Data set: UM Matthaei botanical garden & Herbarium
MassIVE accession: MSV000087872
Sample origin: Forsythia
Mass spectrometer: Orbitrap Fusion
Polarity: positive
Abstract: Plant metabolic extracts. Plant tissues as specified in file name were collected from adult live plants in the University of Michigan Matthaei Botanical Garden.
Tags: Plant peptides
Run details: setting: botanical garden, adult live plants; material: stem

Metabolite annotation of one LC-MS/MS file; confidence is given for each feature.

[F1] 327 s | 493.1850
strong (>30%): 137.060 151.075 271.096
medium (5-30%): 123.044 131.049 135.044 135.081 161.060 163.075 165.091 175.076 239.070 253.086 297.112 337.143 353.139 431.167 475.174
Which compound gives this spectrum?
Ion formula C28H29O8+; adduct and structure open.
Peak assignments: m/z 123.044 C7H7O2+ | m/z 131.049 C9H7O+ | m/z 135.044 C8H7O2+ | m/z 135.081 C9H11O+ | m/z 137.060 C8H9O2+ | m/z 151.075 C9H11O2+ | m/z 161.060 C10H9O2+ | m/z 163.075 C10H11O2+ | m/z 165.091 C10H13O2+ | m/z 175.076 C11H11O2+ | m/z 239.070 C15H11O3+ | m/z 253.086 C16H13O3+ | m/z 271.096 C16H15O4+ | m/z 297.112 C18H17O4+ (loss of C10H12O4) | m/z 337.143 C21H21O4+ (loss of C7H8O4) | m/z 353.139 C21H21O5+ (loss of C7H8O3) | m/z 475.174 C28H27O7+ (loss of H2O)

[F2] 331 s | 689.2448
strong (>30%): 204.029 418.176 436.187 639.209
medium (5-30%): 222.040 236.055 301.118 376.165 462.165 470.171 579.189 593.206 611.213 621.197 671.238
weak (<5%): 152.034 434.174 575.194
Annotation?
Likely formula C35H36N4O11 ([M+H]+, ion C35H37N4O11+). Likely class: Tetrapyrroles and derivatives.
Peak assignments: m/z 152.034 C7H6NO3+ | m/z 204.029 C10H6NO4+ | m/z 222.040 C10H8NO5+ | m/z 236.055 C11H10NO5+ | m/z 301.118 C16H17N2O4+ | m/z 376.165 C22H22N3O3+ | m/z 418.176 C24H24N3O4+ | m/z 436.187 C24H26N3O5+ | m/z 462.165 C25H24N3O6+ | m/z 470.171 C27H24N3O5+ | m/z 593.206 C33H29N4O7+ (loss of C2H8O4) | m/z 611.213 C33H31N4O8+ (loss of C2H6O3) | m/z 621.197 C34H29N4O8+ (loss of CH8O3) | m/z 639.209 C34H31N4O9+ (loss of CH6O2) | m/z 671.238 C35H35N4O10+ (loss of H2O)

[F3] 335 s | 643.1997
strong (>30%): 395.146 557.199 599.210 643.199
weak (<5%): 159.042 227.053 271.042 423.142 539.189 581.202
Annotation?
Likely formula C30H36O14 ([M+Na]+, ion C30H36NaO14+).
Candidates for C30H36O14 [M+Na]+, with the chance of each: COc1ccc(CC2COC(=O)C2Cc2ccc(OC3OC(COC(=O)CC(=O)O)C(O)C(O)C3O)c(OC)c2)cc1OC (in silico), p=7% | COc1ccc(CC2C(=O)OCC2Cc2ccc(OC3OC(COC(=O)CC(=O)O)C(O)C(O)C3O)c(OC)c2)cc1OC (in silico), p=4% | other, p=89%
Peak assignments: m/z 395.146 C21H24NaO6+ | m/z 557.199 C27H34NaO11+ (loss of C3H2O3) | m/z 599.210 C29H36NaO12+ (loss of CO2) | m/z 643.199 C30H36NaO14+ precursor

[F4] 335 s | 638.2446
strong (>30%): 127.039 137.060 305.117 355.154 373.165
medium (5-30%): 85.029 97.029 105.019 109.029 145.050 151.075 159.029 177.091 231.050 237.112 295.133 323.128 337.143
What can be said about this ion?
Likely formula C30H36O14 ([M+NH4]+, ion C30H40NO14+).
Candidates for C30H36O14 [M+NH4]+, with the chance of each: COc1ccc(CC2COC(=O)C2Cc2ccc(OC3OC(COC(=O)CC(=O)O)C(O)C(O)C3O)c(OC)c2)cc1OC (in silico), p=14% | other, p=86%
Peak assignments: m/z 85.029 C4H5O2+ | m/z 97.029 C5H5O2+ | m/z 105.019 C3H5O4+ | m/z 109.029 C6H5O2+ | m/z 127.039 C6H7O3+ | m/z 137.060 C8H9O2+ | m/z 145.050 C6H9O4+ | m/z 151.075 C9H11O2+ | m/z 159.029 C6H7O5+ | m/z 177.091 C11H13O2+ | m/z 231.050 C9H11O7+ | m/z 237.112 C13H17O4+ | m/z 295.133 C19H19O3+ | m/z 305.117 C20H17O3+ | m/z 323.128 C20H19O4+ | m/z 337.143 C21H21O4+ | m/z 355.154 C21H23O5+ | m/z 373.165 C21H25O6+

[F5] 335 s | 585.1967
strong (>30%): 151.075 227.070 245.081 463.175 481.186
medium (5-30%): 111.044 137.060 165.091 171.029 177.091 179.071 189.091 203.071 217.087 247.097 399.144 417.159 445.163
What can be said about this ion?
Ion formula C30H33O12+; adduct and structure open.
Peak assignments: m/z 111.044 C6H7O2+ | m/z 137.060 C8H9O2+ | m/z 151.075 C9H11O2+ | m/z 165.091 C10H13O2+ | m/z 171.029 C7H7O5+ | m/z 177.091 C11H13O2+ | m/z 179.071 C10H11O3+ | m/z 189.091 C12H13O2+ | m/z 203.071 C12H11O3+ | m/z 217.087 C13H13O3+ | m/z 227.070 C14H11O3+ | m/z 245.081 C14H13O4+ | m/z 247.097 C14H15O4+ | m/z 399.144 C22H23O7+ (loss of C8H10O5) | m/z 445.163 C27H25O6+ (loss of C3H8O6) | m/z 463.175 C27H27O7+ (loss of C3H6O5) | m/z 481.186 C27H29O8+ (loss of C3H4O4)

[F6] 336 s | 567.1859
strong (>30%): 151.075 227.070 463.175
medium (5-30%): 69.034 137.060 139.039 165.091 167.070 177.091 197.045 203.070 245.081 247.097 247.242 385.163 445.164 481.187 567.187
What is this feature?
Ion formula C30H31O11+; adduct and structure open. This ion alone may not settle the call.
Peak assignments: m/z 69.034 C4H5O+ | m/z 137.060 C8H9O2+ | m/z 139.039 C7H7O3+ | m/z 151.075 C9H11O2+ | m/z 165.091 C10H13O2+ | m/z 167.070 C9H11O3+ | m/z 177.091 C11H13O2+ | m/z 197.045 C9H9O5+ | m/z 203.070 C12H11O3+ | m/z 227.070 C14H11O3+ | m/z 245.081 C14H13O4+ | m/z 247.097 C14H15O4+ | m/z 385.163 C22H25O6+ (loss of C8H6O5) | m/z 445.164 C27H25O6+ (loss of C3H6O5) | m/z 463.175 C27H27O7+ (loss of C3H4O4) | m/z 481.187 C27H29O8+ (loss of C3H2O3) | m/z 567.187 C30H31O11+ precursor

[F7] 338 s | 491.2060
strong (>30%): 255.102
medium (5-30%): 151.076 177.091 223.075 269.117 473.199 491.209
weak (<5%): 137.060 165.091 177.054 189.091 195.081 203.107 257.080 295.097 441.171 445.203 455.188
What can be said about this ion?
Best ion formula, uncertain: C29H31O7+.
Peak assignments: m/z 137.060 C8H9O2+ | m/z 151.076 C9H11O2+ | m/z 177.054 C10H9O3+ | m/z 177.091 C11H13O2+ | m/z 223.075 C15H11O2+ | m/z 255.102 C16H15O3+ | m/z 269.117 C17H17O3+ | m/z 491.209 C29H31O7+ precursor

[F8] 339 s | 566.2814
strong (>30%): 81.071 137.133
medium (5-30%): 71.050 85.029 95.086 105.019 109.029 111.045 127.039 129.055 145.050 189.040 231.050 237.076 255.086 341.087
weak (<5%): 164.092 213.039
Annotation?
Likely formula C25H40O13 ([M+NH4]+, ion C25H44NO13+).
Peak assignments: m/z 71.050 C4H7O+ | m/z 81.071 C6H9+ | m/z 85.029 C4H5O2+ | m/z 95.086 C7H11+ | m/z 105.019 C3H5O4+ | m/z 109.029 C6H5O2+ | m/z 111.045 C6H7O2+ | m/z 127.039 C6H7O3+ | m/z 129.055 C6H9O3+ | m/z 137.133 C10H17+ | m/z 145.050 C6H9O4+ | m/z 164.092 C6H14NO4+ | m/z 189.040 C7H9O6+ | m/z 213.039 C9H9O6+ | m/z 231.050 C9H11O7+ | m/z 237.076 C12H13O5+ | m/z 255.086 C12H15O6+

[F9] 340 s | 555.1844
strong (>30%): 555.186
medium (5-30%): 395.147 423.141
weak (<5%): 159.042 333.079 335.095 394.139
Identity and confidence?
Likely formula C27H32O11 ([M+Na]+, ion C27H32NaO11+).
Peak assignments: m/z 159.042 C8H8NaO2+ | m/z 333.079 C11H18NaO10+ | m/z 335.095 C11H20NaO10+ | m/z 394.139 C21H23NaO6+• | m/z 395.147 C21H24NaO6+ (loss of C6H8O5) | m/z 423.141 C22H24NaO7+ (loss of C5H8O4) | m/z 555.186 C27H32NaO11+ precursor

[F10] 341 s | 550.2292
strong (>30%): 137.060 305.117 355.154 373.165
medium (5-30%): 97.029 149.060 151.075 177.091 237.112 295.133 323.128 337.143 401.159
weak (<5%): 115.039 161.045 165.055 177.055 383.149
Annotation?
Likely formula C27H32O11 ([M+NH4]+, ion C27H36NO11+). Likely class: Lignan glycosides.
Peak assignments: m/z 97.029 C5H5O2+ | m/z 115.039 C5H7O3+ | m/z 137.060 C8H9O2+ | m/z 149.060 C9H9O2+ | m/z 151.075 C9H11O2+ | m/z 161.045 C6H9O5+ | m/z 177.055 C10H9O3+ | m/z 177.091 C11H13O2+ | m/z 237.112 C13H17O4+ | m/z 295.133 C19H19O3+ | m/z 323.128 C20H19O4+ | m/z 337.143 C21H21O4+ | m/z 355.154 C21H23O5+ (loss of C6H13NO6) | m/z 373.165 C21H25O6+ (loss of C6H11NO5) | m/z 383.149 C22H23O6+ (loss of C5H13NO5) | m/z 401.159 C22H25O7+ (loss of C5H11NO4)

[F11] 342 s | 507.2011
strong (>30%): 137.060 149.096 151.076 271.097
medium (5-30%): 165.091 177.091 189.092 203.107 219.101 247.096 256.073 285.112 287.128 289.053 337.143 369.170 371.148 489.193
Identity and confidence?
Ion formula C29H31O8+; adduct and structure open. May be an in-source fragment.
Peak assignments: m/z 137.060 C8H9O2+ | m/z 149.096 C10H13O+ | m/z 151.076 C9H11O2+ | m/z 165.091 C10H13O2+ | m/z 177.091 C11H13O2+ | m/z 189.092 C12H13O2+ | m/z 203.107 C13H15O2+ | m/z 219.101 C13H15O3+ | m/z 247.096 C14H15O4+ | m/z 271.097 C16H15O4+ | m/z 285.112 C17H17O4+ | m/z 287.128 C17H19O4+ | m/z 337.143 C21H21O4+ (loss of C8H10O4) | m/z 369.170 C22H25O5+ (loss of C7H6O3) | m/z 371.148 C21H23O6+ (loss of C8H8O2) | m/z 489.193 C29H29O7+ (loss of H2O)

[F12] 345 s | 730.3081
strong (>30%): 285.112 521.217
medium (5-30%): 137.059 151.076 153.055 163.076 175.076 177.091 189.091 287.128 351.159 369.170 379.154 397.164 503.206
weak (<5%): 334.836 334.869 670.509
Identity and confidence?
Likely formula C37H44O14 ([M+NH4]+, ion C37H48NO14+). Likely class: 2-arylbenzofuran flavonoids.
Peak assignments: m/z 137.059 C8H9O2+ | m/z 151.076 C9H11O2+ | m/z 153.055 C8H9O3+ | m/z 163.076 C10H11O2+ | m/z 175.076 C11H11O2+ | m/z 177.091 C11H13O2+ | m/z 189.091 C12H13O2+ | m/z 285.112 C17H17O4+ | m/z 287.128 C17H19O4+ | m/z 351.159 C22H23O4+ | m/z 369.170 C22H25O5+ | m/z 379.154 C23H23O5+ | m/z 397.164 C23H25O6+ | m/z 503.206 C30H31O7+ | m/z 521.217 C30H33O8+

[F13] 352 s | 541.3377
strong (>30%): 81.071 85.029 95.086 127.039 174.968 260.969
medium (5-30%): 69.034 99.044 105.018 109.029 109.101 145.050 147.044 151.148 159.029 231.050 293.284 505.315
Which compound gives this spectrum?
Ion formula C29H49O9+; adduct and structure open.
Peak assignments: m/z 69.034 C4H5O+ | m/z 81.071 C6H9+ | m/z 85.029 C4H5O2+ | m/z 95.086 C7H11+ | m/z 99.044 C5H7O2+ | m/z 105.018 C3H5O4+ | m/z 109.029 C6H5O2+ | m/z 109.101 C8H13+ | m/z 127.039 C6H7O3+ | m/z 145.050 C6H9O4+ | m/z 147.044 C9H7O2+ | m/z 151.148 C11H19+ | m/z 159.029 C6H7O5+ | m/z 231.050 C9H11O7+ | m/z 293.284 C20H37O+ | m/z 505.315 C29H45O7+ (loss of 2 H2O)

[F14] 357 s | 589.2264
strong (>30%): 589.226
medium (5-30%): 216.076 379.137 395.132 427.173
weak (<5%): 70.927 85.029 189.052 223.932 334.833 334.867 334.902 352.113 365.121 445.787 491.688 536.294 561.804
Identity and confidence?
Likely formula C28H38O12 ([M+Na]+, ion C28H38NaO12+).
Peak assignments: m/z 85.029 C4H5O2+ | m/z 189.052 C9H10NaO3+ | m/z 216.076 C11H13NaO3+• | m/z 352.113 C15H21NaO8+• | m/z 365.121 C16H22NaO8+ | m/z 379.137 C17H24NaO8+ | m/z 427.173 C22H28NaO7+ (loss of C6H10O5) | m/z 589.226 C28H38NaO12+ precursor

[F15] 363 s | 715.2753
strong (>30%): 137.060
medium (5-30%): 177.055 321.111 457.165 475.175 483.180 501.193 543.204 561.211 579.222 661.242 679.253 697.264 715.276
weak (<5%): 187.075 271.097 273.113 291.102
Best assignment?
Likely formula C40H42O12 ([M+H]+, ion C40H43O12+). Likely class: Furanoid lignans.
Peak assignments: m/z 137.060 C8H9O2+ | m/z 177.055 C10H9O3+ | m/z 187.075 C12H11O2+ | m/z 271.097 C16H15O4+ | m/z 273.113 C16H17O4+ | m/z 291.102 C19H15O3+ | m/z 321.111 C20H17O4+ | m/z 457.165 C28H25O6+ | m/z 475.175 C28H27O7+ | m/z 483.180 C30H27O6+ | m/z 501.193 C30H29O7+ | m/z 543.204 C32H31O8+ (loss of C8H12O4) | m/z 561.211 C32H33O9+ (loss of C8H10O3) | m/z 579.222 C32H35O10+ (loss of C8H8O2) | m/z 661.242 C40H37O9+ (loss of 3 H2O) | m/z 679.253 C40H39O10+ (loss of 2 H2O) | m/z 697.264 C40H41O11+ (loss of H2O) | m/z 715.276 C40H43O12+ precursor

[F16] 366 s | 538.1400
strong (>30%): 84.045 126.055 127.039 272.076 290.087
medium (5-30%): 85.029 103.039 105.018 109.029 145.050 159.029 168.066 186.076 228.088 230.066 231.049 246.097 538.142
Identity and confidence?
Best ion formula, uncertain: C20H28NO16+.
Peak assignments: m/z 84.045 C4H6NO+ | m/z 85.029 C4H5O2+ | m/z 103.039 C4H7O3+ | m/z 105.018 C3H5O4+ | m/z 109.029 C6H5O2+ | m/z 126.055 C6H8NO2+ | m/z 127.039 C6H7O3+ | m/z 145.050 C6H9O4+ | m/z 159.029 C6H7O5+ | m/z 168.066 C8H10NO3+ | m/z 186.076 C8H12NO4+ | m/z 228.088 C10H14NO5+ | m/z 230.066 C9H12NO6+ | m/z 231.049 C9H11O7+ | m/z 246.097 C10H16NO6+ | m/z 272.076 C11H14NO7+ | m/z 290.087 C11H16NO8+ | m/z 538.142 C20H28NO16+ precursor

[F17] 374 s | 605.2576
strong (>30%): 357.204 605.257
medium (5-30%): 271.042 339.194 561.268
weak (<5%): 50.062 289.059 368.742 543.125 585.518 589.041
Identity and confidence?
Likely formula C29H42O12 ([M+Na]+, ion C29H42NaO12+).
Peak assignments: m/z 271.042 C9H12NaO8+ | m/z 357.204 C20H30NaO4+ | m/z 561.268 C28H42NaO10+ (loss of CO2) | m/z 605.257 C29H42NaO12+ precursor

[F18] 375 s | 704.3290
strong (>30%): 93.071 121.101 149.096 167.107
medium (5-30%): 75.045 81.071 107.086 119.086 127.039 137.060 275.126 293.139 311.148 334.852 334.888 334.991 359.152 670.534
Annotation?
Likely formula C36H46O13 ([M+NH4]+, ion C36H50NO13+).
Peak assignments: m/z 75.045 C3H7O2+ | m/z 81.071 C6H9+ | m/z 93.071 C7H9+ | m/z 107.086 C8H11+ | m/z 119.086 C9H11+ | m/z 121.101 C9H13+ | m/z 127.039 C6H7O3+ | m/z 137.060 C8H9O2+ | m/z 149.096 C10H13O+ | m/z 167.107 C10H15O2+ | m/z 293.139 C16H21O5+ | m/z 311.148 C16H23O6+

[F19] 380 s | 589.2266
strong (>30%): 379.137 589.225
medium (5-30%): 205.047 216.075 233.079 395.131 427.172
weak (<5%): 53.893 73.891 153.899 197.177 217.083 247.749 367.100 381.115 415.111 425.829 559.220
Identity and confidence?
Likely formula C28H38O12 ([M+Na]+, ion C28H38NaO12+).
Peak assignments: m/z 205.047 C9H10NaO4+ | m/z 216.075 C11H13NaO3+• | m/z 217.083 C11H14NaO3+ | m/z 233.079 C11H14NaO4+ | m/z 367.100 C15H20NaO9+ | m/z 379.137 C17H24NaO8+ | m/z 381.115 C16H22NaO9+ | m/z 395.131 C17H24NaO9+ (loss of C11H14O3) | m/z 427.172 C22H28NaO7+ (loss of C6H10O5) | m/z 589.225 C28H38NaO12+ precursor

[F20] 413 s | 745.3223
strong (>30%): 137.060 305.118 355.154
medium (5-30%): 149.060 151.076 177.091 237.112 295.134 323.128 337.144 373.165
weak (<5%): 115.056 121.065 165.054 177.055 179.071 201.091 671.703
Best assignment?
Ion formula C42H49O12+; adduct and structure open. Likely class: Furanoid lignans.
Peak assignments: m/z 137.060 C8H9O2+ | m/z 149.060 C9H9O2+ | m/z 151.076 C9H11O2+ | m/z 177.055 C10H9O3+ | m/z 177.091 C11H13O2+ | m/z 237.112 C13H17O4+ | m/z 295.134 C19H19O3+ | m/z 305.118 C20H17O3+ | m/z 323.128 C20H19O4+ | m/z 337.144 C21H21O4+ | m/z 355.154 C21H23O5+ | m/z 373.165 C21H25O6+

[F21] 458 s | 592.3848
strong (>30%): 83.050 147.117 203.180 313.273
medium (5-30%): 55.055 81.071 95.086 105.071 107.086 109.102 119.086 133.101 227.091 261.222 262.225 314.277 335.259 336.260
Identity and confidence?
Likely formula C33H50O8 ([M+NH4]+, ion C33H54NO8+).
Peak assignments: m/z 55.055 C4H7+ | m/z 81.071 C6H9+ | m/z 83.050 C5H7O+ | m/z 95.086 C7H11+ | m/z 105.071 C8H9+ | m/z 107.086 C8H11+ | m/z 109.102 C8H13+ | m/z 119.086 C9H11+ | m/z 133.101 C10H13+ | m/z 147.117 C11H15+ | m/z 203.180 C15H23+ | m/z 227.091 C11H15O5+ | m/z 261.222 C18H29O+ | m/z 313.273 C19H37O3+ | m/z 335.259 C21H35O3+

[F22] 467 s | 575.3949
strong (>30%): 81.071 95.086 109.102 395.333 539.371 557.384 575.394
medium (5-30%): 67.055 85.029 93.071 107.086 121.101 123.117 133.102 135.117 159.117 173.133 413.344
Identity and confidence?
Ion formula C34H55O7+; adduct and structure open.
Peak assignments: m/z 67.055 C5H7+ | m/z 81.071 C6H9+ | m/z 85.029 C4H5O2+ | m/z 93.071 C7H9+ | m/z 95.086 C7H11+ | m/z 107.086 C8H11+ | m/z 109.102 C8H13+ | m/z 121.101 C9H13+ | m/z 123.117 C9H15+ | m/z 133.102 C10H13+ | m/z 135.117 C10H15+ | m/z 159.117 C12H15+ | m/z 173.133 C13H17+ | m/z 395.333 C28H43O+ (loss of C6H12O6) | m/z 413.344 C28H45O2+ (loss of C6H10O5) | m/z 539.371 C34H51O5+ (loss of 2 H2O) | m/z 557.384 C34H53O6+ (loss of H2O) | m/z 575.394 C34H55O7+ precursor

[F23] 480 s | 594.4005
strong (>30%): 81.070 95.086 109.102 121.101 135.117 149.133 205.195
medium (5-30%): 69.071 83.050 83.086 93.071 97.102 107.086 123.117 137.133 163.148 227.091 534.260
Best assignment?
Likely formula C33H52O8 ([M+NH4]+, ion C33H56NO8+).
Peak assignments: m/z 69.071 C5H9+ | m/z 81.070 C6H9+ | m/z 83.050 C5H7O+ | m/z 83.086 C6H11+ | m/z 93.071 C7H9+ | m/z 95.086 C7H11+ | m/z 97.102 C7H13+ | m/z 107.086 C8H11+ | m/z 109.102 C8H13+ | m/z 121.101 C9H13+ | m/z 123.117 C9H15+ | m/z 135.117 C10H15+ | m/z 137.133 C10H17+ | m/z 149.133 C11H17+ | m/z 163.148 C12H19+ | m/z 205.195 C15H25+ | m/z 227.091 C11H15O5+

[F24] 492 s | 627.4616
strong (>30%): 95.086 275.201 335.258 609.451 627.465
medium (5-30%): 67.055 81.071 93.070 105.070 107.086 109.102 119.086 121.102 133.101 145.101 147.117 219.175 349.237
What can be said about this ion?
Best ion formula, uncertain: C39H63O6+.
Peak assignments: m/z 67.055 C5H7+ | m/z 81.071 C6H9+ | m/z 93.070 C7H9+ | m/z 95.086 C7H11+ | m/z 105.070 C8H9+ | m/z 107.086 C8H11+ | m/z 109.102 C8H13+ | m/z 119.086 C9H11+ | m/z 121.102 C9H13+ | m/z 133.101 C10H13+ | m/z 145.101 C11H13+ | m/z 147.117 C11H15+ | m/z 219.175 C15H23O+ | m/z 275.201 C18H27O2+ | m/z 335.258 C21H35O3+ | m/z 349.237 C21H33O4+ | m/z 609.451 C39H61O5+ (loss of H2O) | m/z 627.465 C39H63O6+ precursor

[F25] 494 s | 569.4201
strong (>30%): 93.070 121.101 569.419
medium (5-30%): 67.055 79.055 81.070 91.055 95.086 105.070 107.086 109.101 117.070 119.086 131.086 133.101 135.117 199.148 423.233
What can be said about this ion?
Ion formula C36H57O5+; adduct and structure open.
Peak assignments: m/z 67.055 C5H7+ | m/z 79.055 C6H7+ | m/z 81.070 C6H9+ | m/z 91.055 C7H7+ | m/z 93.070 C7H9+ | m/z 95.086 C7H11+ | m/z 105.070 C8H9+ | m/z 107.086 C8H11+ | m/z 109.101 C8H13+ | m/z 117.070 C9H9+ | m/z 119.086 C9H11+ | m/z 121.101 C9H13+ | m/z 131.086 C10H11+ | m/z 133.101 C10H13+ | m/z 135.117 C10H15+ | m/z 199.148 C15H19+ | m/z 569.419 C36H57O5+ precursor

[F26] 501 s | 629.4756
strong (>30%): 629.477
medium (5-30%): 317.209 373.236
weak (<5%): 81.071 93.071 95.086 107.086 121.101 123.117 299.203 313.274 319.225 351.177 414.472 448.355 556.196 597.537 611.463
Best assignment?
Likely formula C37H66O6 ([M+Na]+, ion C37H66NaO6+). Likely class: Glycerolipids.
Peak assignments: m/z 81.071 C6H9+ | m/z 93.071 C7H9+ | m/z 95.086 C7H11+ | m/z 107.086 C8H11+ | m/z 121.101 C9H13+ | m/z 123.117 C9H15+ | m/z 313.274 C19H37O3+ | m/z 317.209 C18H30NaO3+ | m/z 319.225 C18H32NaO3+ | m/z 351.177 C17H28NaO6+ | m/z 373.236 C21H34NaO4+ | m/z 611.463 C37H64NaO5+ (loss of H2O) | m/z 629.477 C37H66NaO6+ precursor

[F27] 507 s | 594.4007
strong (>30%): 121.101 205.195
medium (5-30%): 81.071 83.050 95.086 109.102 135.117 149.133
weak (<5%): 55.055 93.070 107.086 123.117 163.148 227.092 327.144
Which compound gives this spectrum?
Likely formula C33H52O8 ([M+NH4]+, ion C33H56NO8+).
Peak assignments: m/z 81.071 C6H9+ | m/z 83.050 C5H7O+ | m/z 95.086 C7H11+ | m/z 109.102 C8H13+ | m/z 121.101 C9H13+ | m/z 135.117 C10H15+ | m/z 149.133 C11H17+ | m/z 205.195 C15H25+

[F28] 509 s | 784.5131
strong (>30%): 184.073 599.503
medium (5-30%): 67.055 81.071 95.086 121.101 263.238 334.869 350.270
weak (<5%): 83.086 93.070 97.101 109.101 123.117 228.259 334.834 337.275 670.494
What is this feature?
Fragments are those of a phosphatidylserine. Mass fits PS 36:4, C42H74NO10P, as [M+H]+. Only the total of carbons and double bonds is known.
Peak assignments: m/z 67.055 C5H7+ | m/z 81.071 C6H9+ | m/z 83.086 C6H11+ | m/z 93.070 C7H9+ | m/z 95.086 C7H11+ | m/z 97.101 C7H13+ | m/z 109.101 C8H13+ | m/z 121.101 C9H13+ | m/z 123.117 C9H15+ | m/z 263.238 C18H31O+ | m/z 337.275 C21H37O3+ | m/z 350.270 C21H36NO3+ | m/z 599.503 C39H67O4+ (loss of C3H8NO6P)
